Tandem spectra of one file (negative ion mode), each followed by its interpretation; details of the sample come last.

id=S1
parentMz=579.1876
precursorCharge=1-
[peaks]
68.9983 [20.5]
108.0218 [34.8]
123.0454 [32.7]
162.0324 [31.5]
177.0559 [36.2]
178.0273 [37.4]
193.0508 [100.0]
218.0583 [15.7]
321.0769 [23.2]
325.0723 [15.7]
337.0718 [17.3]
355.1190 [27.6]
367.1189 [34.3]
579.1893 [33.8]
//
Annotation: C31H31O11-; most likely C31H32O11 as [M-H]-. No structure assigned. Estimated probability 0.99. Energy setting: 27.5.
Peak assignments: 68.9983: C3HO2-; 108.0218: C6H4O2-•; 123.0454: C7H7O2-; 162.0324: C9H6O3-•; 177.0559: C10H9O3-; 178.0273: C9H6O4-•; 193.0508: C10H9O4-; 218.0583: C12H10O4-•; 321.0769: C19H13O5-; 325.0723: C18H13O6-; 337.0718: C19H13O6-; 355.1190: C20H19O6-; 367.1189: C21H19O6-; 579.1893: C31H31O11- (precursor)
Ranked candidates for C31H32O11 [M-H]-: 21% COc1cc(C(=O)C(CO)Oc2c(OC)cc(C3Oc4c(OC)cc(C=CC=O)cc4C3CO)cc2OC)ccc1O (in silico); 79% something else

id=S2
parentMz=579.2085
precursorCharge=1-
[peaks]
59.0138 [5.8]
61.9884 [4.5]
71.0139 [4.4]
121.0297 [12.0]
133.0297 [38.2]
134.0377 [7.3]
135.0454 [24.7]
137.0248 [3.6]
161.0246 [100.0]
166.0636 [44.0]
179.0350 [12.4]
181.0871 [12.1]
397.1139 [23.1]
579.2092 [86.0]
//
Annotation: C28H35O13-; most likely C28H36O13 as [M-H]-. No structure assigned. Estimated probability 0.99. Energy setting: 27.5.
Peak assignments: 59.0138: C2H3O2-; 71.0139: C3H3O2-; 121.0297: C7H5O2-; 133.0297: C8H5O2-; 135.0454: C8H7O2-; 161.0246: C9H5O3-; 166.0636: C9H10O3-•; 179.0350: C9H7O4-; 181.0871: C10H13O3-; 397.1139: C18H21O10-; 579.2092: C28H35O13- (precursor)
Ranked candidates for C28H36O13 [M-H]-: 16% COc1cc(CCCO)ccc1OC(COC(=O)C=Cc1ccc(O)c(O)c1)COC1OC(CO)C(O)C(O)C1O (in silico); 84% something else

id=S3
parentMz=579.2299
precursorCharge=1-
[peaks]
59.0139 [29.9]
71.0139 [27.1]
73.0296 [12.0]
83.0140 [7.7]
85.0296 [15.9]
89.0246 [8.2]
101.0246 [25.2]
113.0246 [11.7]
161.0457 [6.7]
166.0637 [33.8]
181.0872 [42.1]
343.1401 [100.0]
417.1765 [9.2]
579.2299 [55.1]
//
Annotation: Ion formula C25H39O15-; adduct and structure open. Estimated probability 0.99. Energy setting: 27.5.
Peak assignments: 59.0139: C2H3O2-; 71.0139: C3H3O2-; 73.0296: C3H5O2-; 83.0140: C4H3O2-; 85.0296: C4H5O2-; 89.0246: C3H5O3-; 101.0246: C4H5O3-; 113.0246: C5H5O3-; 161.0457: C6H9O5-; 166.0637: C9H10O3-•; 181.0872: C10H13O3-; 343.1401: C16H23O8-; 417.1765: C19H29O10-; 579.2299: C25H39O15- (precursor)

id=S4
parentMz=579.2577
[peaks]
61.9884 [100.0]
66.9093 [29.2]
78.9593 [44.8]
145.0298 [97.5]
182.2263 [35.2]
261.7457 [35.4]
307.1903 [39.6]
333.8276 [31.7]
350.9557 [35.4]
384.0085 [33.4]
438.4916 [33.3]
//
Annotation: Unassigned. Energy setting: 27.5.

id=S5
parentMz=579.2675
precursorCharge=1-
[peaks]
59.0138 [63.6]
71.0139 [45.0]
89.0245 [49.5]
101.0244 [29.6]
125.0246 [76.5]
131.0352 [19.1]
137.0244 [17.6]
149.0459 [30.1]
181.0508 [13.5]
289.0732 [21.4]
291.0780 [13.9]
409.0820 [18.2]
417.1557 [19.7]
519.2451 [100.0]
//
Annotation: Ion formula C26H43O14-; adduct and structure open. Estimated probability 1.00. Energy setting: 27.5.
Peak assignments: 59.0138: C2H3O2-; 71.0139: C3H3O2-; 89.0245: C3H5O3-; 101.0244: C4H5O3-; 125.0246: C6H5O3-; 131.0352: C5H7O4-; 137.0244: C7H5O3-; 149.0459: C5H9O5-; 181.0508: C9H9O4-; 289.0732: C15H13O6-; 519.2451: C24H39O12- loss of C2H4O2

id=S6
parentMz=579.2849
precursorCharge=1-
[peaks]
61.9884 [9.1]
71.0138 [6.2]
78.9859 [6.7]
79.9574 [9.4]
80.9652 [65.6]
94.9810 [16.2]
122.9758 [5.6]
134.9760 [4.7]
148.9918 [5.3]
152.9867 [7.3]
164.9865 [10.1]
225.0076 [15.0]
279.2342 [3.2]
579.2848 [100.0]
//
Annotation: Ion formula C27H47O11S-; adduct and structure open. Estimated probability 0.99. Energy setting: 27.5.
Peak assignments: 71.0138: C3H3O2-; 78.9859: CH3O2S-; 80.9652: HO3S-; 94.9810: CH3O3S-; 122.9758: C2H3O4S-; 134.9760: C3H3O4S-; 148.9918: C4H5O4S-; 152.9867: C3H5O5S-; 164.9865: C4H5O5S-; 225.0076: C6H9O7S-; 279.2342: C18H31O2-; 579.2848: C27H47O11S- (precursor)

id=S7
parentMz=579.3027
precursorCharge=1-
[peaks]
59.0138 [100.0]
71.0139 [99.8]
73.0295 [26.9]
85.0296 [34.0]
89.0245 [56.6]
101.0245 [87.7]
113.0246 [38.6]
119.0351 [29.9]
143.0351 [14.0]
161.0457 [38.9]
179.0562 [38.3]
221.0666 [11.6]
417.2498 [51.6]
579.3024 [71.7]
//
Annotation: Ion formula C27H47O13-; adduct and structure open. Estimated probability 1.00. Energy setting: 27.5.
Peak assignments: 59.0138: C2H3O2-; 71.0139: C3H3O2-; 73.0295: C3H5O2-; 85.0296: C4H5O2-; 89.0245: C3H5O3-; 101.0245: C4H5O3-; 113.0246: C5H5O3-; 119.0351: C4H7O4-; 143.0351: C6H7O4-; 161.0457: C6H9O5-; 179.0562: C6H11O6-; 221.0666: C8H13O7-; 417.2498: C21H37O8-; 579.3024: C27H47O13- (precursor)

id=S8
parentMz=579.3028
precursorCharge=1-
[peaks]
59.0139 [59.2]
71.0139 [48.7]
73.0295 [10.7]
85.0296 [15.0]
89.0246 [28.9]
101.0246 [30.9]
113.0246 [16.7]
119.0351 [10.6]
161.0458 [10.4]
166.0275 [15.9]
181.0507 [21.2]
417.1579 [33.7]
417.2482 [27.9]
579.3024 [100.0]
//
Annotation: C27H47O13-; most likely C27H48O13 as [M-H]-. No structure assigned. Estimated probability 0.95. Energy setting: 27.5.
Peak assignments: 59.0139: C2H3O2-; 71.0139: C3H3O2-; 73.0295: C3H5O2-; 85.0296: C4H5O2-; 89.0246: C3H5O3-; 101.0246: C4H5O3-; 113.0246: C5H5O3-; 119.0351: C4H7O4-; 161.0458: C6H9O5-; 166.0275: C8H6O4-•; 181.0507: C9H9O4-; 417.2482: C21H37O8-; 579.3024: C27H47O13- (precursor)

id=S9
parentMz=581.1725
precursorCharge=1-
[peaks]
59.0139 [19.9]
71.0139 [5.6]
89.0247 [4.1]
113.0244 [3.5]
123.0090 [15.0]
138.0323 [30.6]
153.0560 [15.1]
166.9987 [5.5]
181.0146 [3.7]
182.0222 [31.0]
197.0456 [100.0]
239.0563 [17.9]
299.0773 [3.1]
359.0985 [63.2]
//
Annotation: Ion formula C23H33O17-; adduct and structure open. Estimated probability 0.98. Energy setting: 27.5.
Peak assignments: 59.0139: C2H3O2-; 71.0139: C3H3O2-; 89.0247: C3H5O3-; 138.0323: C7H6O3-•; 153.0560: C8H9O3-; 182.0222: C8H6O5-•; 197.0456: C9H9O5-; 239.0563: C11H11O6-; 359.0985: C15H19O10-

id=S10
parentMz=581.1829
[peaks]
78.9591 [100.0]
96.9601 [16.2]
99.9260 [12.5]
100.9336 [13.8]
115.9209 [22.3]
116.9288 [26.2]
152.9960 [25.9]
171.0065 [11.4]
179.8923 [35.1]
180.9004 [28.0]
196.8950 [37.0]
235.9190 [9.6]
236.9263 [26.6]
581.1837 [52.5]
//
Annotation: Unknown. Energy setting: 27.5.

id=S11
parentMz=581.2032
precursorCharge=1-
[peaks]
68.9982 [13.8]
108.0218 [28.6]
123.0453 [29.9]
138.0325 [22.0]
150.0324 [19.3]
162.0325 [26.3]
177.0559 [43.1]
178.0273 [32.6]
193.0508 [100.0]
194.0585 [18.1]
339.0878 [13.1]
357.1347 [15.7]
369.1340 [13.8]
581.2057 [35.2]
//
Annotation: Ion formula C31H33O11-; adduct and structure open. Estimated probability 0.99. Energy setting: 27.5.
Peak assignments: 68.9982: C3HO2-; 108.0218: C6H4O2-•; 123.0453: C7H7O2-; 138.0325: C7H6O3-•; 150.0324: C8H6O3-•; 162.0325: C9H6O3-•; 177.0559: C10H9O3-; 178.0273: C9H6O4-•; 193.0508: C10H9O4-; 194.0585: C10H10O4-•; 339.0878: C19H15O6-; 357.1347: C20H21O6-; 369.1340: C21H21O6-; 581.2057: C31H33O11- (precursor)

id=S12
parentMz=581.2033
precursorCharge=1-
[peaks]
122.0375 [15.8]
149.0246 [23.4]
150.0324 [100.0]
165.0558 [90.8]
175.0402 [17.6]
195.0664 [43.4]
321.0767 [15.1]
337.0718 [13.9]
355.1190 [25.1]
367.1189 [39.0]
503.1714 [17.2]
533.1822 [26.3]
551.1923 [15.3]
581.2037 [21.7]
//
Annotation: C31H33O11-; most likely C31H34O11 as [M-H]-. No structure assigned. Class: 2-arylbenzofuran flavonoids. Estimated probability 0.99. Energy setting: 27.5.
Peak assignments: 122.0375: C7H6O2-•; 149.0246: C8H5O3-; 150.0324: C8H6O3-•; 165.0558: C9H9O3-; 175.0402: C10H7O3-; 195.0664: C10H11O4-; 321.0767: C19H13O5-; 337.0718: C19H13O6-; 355.1190: C20H19O6-; 367.1189: C21H19O6-; 503.1714: C29H27O8- loss of C2H6O3; 533.1822: C30H29O9- loss of CH4O2; 551.1923: C30H31O10- loss of CH2O; 581.2037: C31H33O11- (precursor)
Ranked candidates for C31H34O11 [M-H]-: 44% buddlenol A, COc1cc(C(O)C(CO)Oc2c(OC)cc(C3Oc4c(OC)cc(C=CC=O)cc4C3CO)cc2OC)ccc1O; 56% something else

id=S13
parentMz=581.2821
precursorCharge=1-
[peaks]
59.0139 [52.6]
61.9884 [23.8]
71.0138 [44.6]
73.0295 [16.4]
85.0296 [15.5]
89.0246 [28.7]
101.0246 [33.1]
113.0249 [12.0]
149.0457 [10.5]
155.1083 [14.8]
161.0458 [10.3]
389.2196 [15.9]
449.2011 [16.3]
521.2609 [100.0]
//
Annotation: Ion formula C26H45O14-; adduct and structure open. Estimated probability 0.99. Energy setting: 27.5.
Peak assignments: 59.0139: C2H3O2-; 71.0138: C3H3O2-; 73.0295: C3H5O2-; 85.0296: C4H5O2-; 89.0246: C3H5O3-; 101.0246: C4H5O3-; 113.0249: C5H5O3-; 149.0457: C5H9O5-; 155.1083: C9H15O2-; 161.0458: C6H9O5-; 389.2196: C19H33O8-; 521.2609: C24H41O12- loss of C2H4O2

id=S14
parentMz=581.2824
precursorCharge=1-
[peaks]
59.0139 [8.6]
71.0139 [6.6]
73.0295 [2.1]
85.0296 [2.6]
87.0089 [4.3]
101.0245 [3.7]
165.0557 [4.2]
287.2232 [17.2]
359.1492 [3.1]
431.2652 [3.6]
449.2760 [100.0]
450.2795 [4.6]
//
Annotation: Ion formula C26H45O14-; adduct and structure open. Estimated probability 0.99. Energy setting: 27.5.
Peak assignments: 59.0139: C2H3O2-; 71.0139: C3H3O2-; 87.0089: C3H3O3-; 165.0557: C9H9O3-; 287.2232: C16H31O4-; 449.2760: C22H41O9-

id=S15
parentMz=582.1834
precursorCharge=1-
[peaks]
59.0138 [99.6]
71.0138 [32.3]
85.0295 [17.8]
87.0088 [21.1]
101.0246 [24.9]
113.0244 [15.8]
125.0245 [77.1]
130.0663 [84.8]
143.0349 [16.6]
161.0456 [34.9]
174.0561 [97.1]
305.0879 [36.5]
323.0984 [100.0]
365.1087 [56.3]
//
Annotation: Tentative composition C26H32NO14-. Estimated probability 0.76. Energy setting: 27.5.
Peak assignments: 59.0138: C2H3O2-; 71.0138: C3H3O2-; 85.0295: C4H5O2-; 87.0088: C3H3O3-; 101.0246: C4H5O3-; 113.0244: C5H5O3-; 125.0245: C6H5O3-; 130.0663: C9H8N-; 143.0349: C6H7O4-; 161.0456: C6H9O5-; 174.0561: C10H8NO2-; 305.0879: C12H17O9-; 323.0984: C12H19O10-; 365.1087: C14H21O11-

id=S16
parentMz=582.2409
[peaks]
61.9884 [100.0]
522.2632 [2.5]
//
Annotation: Unknown. Energy setting: 27.5.

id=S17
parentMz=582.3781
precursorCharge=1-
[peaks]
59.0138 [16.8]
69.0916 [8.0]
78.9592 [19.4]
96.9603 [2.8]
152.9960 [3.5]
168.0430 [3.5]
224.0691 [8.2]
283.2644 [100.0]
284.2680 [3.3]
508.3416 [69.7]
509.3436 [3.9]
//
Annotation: Lipid LPC 18:0 (C26H54NO7P, [M+CH3COO]-), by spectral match. Energy setting: 27.5.
Peak assignments: 78.9592: O3P-; 152.9960: C3H6O5P-; 168.0430: C4H11NO4P-; 224.0691: C7H15NO5P-; 283.2644: C18H35O2-; 508.3416: C25H51NO7P- loss of C3H6O2

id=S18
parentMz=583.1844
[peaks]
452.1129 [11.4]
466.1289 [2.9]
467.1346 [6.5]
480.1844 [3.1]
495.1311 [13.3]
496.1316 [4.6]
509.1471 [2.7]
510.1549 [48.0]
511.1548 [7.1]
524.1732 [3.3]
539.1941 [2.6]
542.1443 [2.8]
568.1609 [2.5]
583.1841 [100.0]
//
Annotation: Unknown. Energy setting: 27.5.

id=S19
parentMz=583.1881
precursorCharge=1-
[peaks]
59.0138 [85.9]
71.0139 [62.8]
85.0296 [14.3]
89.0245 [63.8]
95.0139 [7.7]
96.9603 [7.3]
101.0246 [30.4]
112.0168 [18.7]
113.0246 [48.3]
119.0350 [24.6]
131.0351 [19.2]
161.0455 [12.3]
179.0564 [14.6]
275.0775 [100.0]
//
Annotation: Ion formula C23H35O17-; adduct and structure open. Estimated probability 0.99. Energy setting: 27.5.
Peak assignments: 59.0138: C2H3O2-; 71.0139: C3H3O2-; 85.0296: C4H5O2-; 89.0245: C3H5O3-; 95.0139: C5H3O2-; 101.0246: C4H5O3-; 112.0168: C5H4O3-•; 113.0246: C5H5O3-; 119.0350: C4H7O4-; 131.0351: C5H7O4-; 161.0455: C6H9O5-; 179.0564: C6H11O6-; 275.0775: C11H15O8-

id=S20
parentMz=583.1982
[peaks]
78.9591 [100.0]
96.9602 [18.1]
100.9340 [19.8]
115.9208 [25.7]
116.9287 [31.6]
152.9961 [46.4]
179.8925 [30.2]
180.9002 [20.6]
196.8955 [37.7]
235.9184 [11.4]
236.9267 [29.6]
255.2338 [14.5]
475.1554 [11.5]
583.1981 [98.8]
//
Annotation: Not annotated. Energy setting: 27.5.

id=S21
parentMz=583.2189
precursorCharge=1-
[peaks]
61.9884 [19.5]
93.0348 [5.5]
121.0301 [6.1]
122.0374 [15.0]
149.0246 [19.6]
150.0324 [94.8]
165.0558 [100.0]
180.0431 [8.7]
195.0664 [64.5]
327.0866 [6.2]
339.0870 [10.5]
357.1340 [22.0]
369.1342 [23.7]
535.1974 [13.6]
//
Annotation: Ion formula C31H35O11-; adduct and structure open. Estimated probability 1.00. Energy setting: 27.5.
Peak assignments: 93.0348: C6H5O-; 121.0301: C7H5O2-; 122.0374: C7H6O2-•; 149.0246: C8H5O3-; 150.0324: C8H6O3-•; 165.0558: C9H9O3-; 195.0664: C10H11O4-; 327.0866: C18H15O6-; 339.0870: C19H15O6-; 357.1340: C20H21O6-; 369.1342: C21H21O6-; 535.1974: C30H31O9- loss of CH4O2

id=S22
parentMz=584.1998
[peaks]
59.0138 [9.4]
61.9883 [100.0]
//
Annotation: Unknown. Energy setting: 27.5.

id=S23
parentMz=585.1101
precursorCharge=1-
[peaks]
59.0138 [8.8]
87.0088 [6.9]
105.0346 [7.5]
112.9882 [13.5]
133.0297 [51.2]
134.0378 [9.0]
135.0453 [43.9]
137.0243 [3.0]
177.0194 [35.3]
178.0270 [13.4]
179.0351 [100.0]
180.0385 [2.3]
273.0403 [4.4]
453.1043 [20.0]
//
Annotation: Best formula C24H26O17 as [M-H]-; not identified further. Energy setting: 27.5.
Peak assignments: 59.0138: C2H3O2-; 87.0088: C3H3O3-; 105.0346: C7H5O-; 112.9882: C4HO4-; 133.0297: C8H5O2-; 135.0453: C8H7O2-; 177.0194: C9H5O4-; 178.0270: C9H6O4-•; 179.0351: C9H7O4-; 273.0403: C14H9O6-; 453.1043: C20H21O12-

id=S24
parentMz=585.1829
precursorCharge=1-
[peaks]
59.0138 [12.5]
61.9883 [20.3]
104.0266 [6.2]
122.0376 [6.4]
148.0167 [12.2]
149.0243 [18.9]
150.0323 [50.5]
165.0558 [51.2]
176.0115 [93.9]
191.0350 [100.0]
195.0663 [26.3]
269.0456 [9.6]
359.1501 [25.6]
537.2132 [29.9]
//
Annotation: Tentative composition C26H33O15-. Estimated probability 0.85. Energy setting: 27.5.
Peak assignments: 59.0138: C2H3O2-; 149.0243: C8H5O3-; 150.0323: C8H6O3-•; 165.0558: C9H9O3-; 191.0350: C10H7O4-; 195.0663: C10H11O4-; 269.0456: C15H9O5-; 359.1501: C20H23O6-

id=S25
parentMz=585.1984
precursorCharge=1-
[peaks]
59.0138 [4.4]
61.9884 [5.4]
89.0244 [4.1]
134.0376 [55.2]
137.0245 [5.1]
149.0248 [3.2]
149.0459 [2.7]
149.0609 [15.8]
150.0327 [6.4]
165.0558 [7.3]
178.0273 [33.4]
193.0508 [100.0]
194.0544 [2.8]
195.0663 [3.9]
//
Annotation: Ion formula C30H33O12-; adduct and structure open. Estimated probability 1.00. Energy setting: 27.5.
Peak assignments: 59.0138: C2H3O2-; 89.0244: C3H5O3-; 134.0376: C8H6O2-•; 137.0245: C7H5O3-; 149.0609: C9H9O2-; 165.0558: C9H9O3-; 178.0273: C9H6O4-•; 193.0508: C10H9O4-

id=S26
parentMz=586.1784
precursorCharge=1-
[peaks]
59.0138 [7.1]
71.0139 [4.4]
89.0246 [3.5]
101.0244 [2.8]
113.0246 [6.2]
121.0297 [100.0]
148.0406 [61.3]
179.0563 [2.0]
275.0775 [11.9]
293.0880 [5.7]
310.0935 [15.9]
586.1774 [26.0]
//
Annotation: Ion C25H32NO15-; neutral C25H33NO15, RDBE 10; structure open. Energy setting: 27.5.
Peak assignments: 59.0138: C2H3O2-; 71.0139: C3H3O2-; 113.0246: C5H5O3-; 121.0297: C7H5O2-; 148.0406: C8H6NO2-; 275.0775: C11H15O8-; 293.0880: C11H17O9-; 310.0935: C14H16NO7-; 586.1774: C25H32NO15- (precursor)

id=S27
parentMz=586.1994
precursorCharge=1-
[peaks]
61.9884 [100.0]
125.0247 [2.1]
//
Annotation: Formula only (level 4): ion C22H36NO17-; adduct uncertain. Energy setting: 27.5.

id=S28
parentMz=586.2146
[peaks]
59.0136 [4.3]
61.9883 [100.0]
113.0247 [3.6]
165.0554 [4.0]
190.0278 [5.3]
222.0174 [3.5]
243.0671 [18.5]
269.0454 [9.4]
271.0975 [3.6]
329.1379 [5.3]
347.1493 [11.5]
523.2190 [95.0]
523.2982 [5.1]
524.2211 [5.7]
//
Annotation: No confident match or formula. Energy setting: 27.5.

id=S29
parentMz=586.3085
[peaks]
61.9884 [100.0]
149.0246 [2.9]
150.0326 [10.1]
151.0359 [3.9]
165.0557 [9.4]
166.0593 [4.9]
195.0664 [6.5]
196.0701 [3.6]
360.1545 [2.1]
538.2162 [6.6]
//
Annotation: Not annotated. Energy setting: 27.5.

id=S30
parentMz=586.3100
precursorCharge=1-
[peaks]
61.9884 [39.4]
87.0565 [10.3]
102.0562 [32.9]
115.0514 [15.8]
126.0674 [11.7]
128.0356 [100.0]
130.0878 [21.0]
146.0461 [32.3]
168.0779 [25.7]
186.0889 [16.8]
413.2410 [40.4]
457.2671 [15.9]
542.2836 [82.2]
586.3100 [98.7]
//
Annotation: Ion formula C26H44N5O10-; adduct and structure open. Estimated probability 0.98. Energy setting: 27.5.
Peak assignments: 87.0565: C3H7N2O-; 102.0562: C4H8NO2-; 115.0514: C4H7N2O2-; 126.0674: C5H8N3O-; 128.0356: C5H6NO3-; 130.0878: C6H12NO2-; 146.0461: C5H8NO4-; 168.0779: C7H10N3O2-; 186.0889: C7H12N3O3-; 457.2671: C21H37N4O7-; 542.2836: C24H40N5O9- loss of C2H4O; 586.3100: C26H44N5O10- (precursor)

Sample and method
Source given for the study: Clematis chinensis
Instrument: Q Exactive
Study: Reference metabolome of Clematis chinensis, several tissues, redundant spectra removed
